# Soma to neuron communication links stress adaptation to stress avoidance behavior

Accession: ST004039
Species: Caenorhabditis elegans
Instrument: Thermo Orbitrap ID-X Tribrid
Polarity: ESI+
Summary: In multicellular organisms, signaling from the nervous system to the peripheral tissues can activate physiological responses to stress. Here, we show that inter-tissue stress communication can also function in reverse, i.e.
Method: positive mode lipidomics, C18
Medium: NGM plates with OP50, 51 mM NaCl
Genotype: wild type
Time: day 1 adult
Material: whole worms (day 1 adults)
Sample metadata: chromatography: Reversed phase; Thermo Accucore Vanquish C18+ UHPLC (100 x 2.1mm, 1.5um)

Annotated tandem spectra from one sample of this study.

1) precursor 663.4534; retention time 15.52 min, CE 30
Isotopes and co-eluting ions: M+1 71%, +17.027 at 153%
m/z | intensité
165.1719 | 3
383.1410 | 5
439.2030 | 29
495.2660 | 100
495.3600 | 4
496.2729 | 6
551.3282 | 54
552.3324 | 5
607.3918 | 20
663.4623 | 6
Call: C42H63O4P, seen as [M+H]+. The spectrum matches Tris(2,4-di-tert-butylphenyl)phosphate, CC(C)(C)c1ccc(OP(=O)(Oc2ccc(C(C)(C)C)cc2C(C)(C)C)Oc2ccc(C(C)(C)C)cc2C(C)(C)C)c(C(C)(C)C)c1 (MSI level 2). Class: Organic phosphoric acids and derivatives.
Assigned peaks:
  m/z 439.2030 C26H32O4P+
  m/z 495.2660 C30H40O4P+
  m/z 551.3282 C34H48O4P+

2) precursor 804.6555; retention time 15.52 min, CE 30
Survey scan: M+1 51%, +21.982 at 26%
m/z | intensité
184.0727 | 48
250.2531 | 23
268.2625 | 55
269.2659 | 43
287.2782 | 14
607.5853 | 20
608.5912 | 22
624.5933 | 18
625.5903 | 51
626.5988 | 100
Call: Unknown.

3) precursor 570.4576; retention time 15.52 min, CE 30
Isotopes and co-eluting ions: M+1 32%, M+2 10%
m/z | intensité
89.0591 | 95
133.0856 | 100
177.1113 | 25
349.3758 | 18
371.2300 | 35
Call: Ion C29H64NO9+, likely [M+NH4]+ of C29H60O9; structure open. Class: Organooxygen compounds. Estimated probability 0.95.
Possible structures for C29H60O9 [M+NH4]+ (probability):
  0.26 CCCCCCCCCCCC(C)OCCOCCOCCOCCOCCOCCOCCOCCO
  0.14 CCCCCCCCCCCCCOCCOCCOCCOCCOCCOCCOCCOCCO
  0.04 CCCCCCCCCCC(CC)OCCOCCOCCOCCOCCOCCOCCOCCO (in silico)
  0.03 CCCCCCC(CCCCCC)OCCOCCOCCOCCOCCOCCOCCOCCO (in silico)
  0.53 none of these
Assigned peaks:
  m/z 89.0591 C4H9O2+
  m/z 133.0856 C6H13O3+
  m/z 177.1113 C8H17O4+

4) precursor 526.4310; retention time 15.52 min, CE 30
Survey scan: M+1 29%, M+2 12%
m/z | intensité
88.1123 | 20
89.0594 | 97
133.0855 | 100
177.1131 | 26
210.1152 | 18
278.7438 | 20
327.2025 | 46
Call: Ion C27H60NO8+, likely [M+NH4]+ of C27H56O8; structure open. Class: Organooxygen compounds. Estimated probability 0.96.
Possible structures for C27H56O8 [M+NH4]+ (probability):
  0.19 CCCCCCCCCCCCCOCCOCCOCCOCCOCCOCCOCCO
  0.10 CCCCCCCCCCCC(C)OCCOCCOCCOCCOCCOCCOCCO (in silico)
  0.71 none of these

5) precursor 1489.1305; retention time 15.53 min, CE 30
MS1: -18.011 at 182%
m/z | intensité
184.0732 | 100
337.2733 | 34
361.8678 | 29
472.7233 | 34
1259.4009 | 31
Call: Unknown.
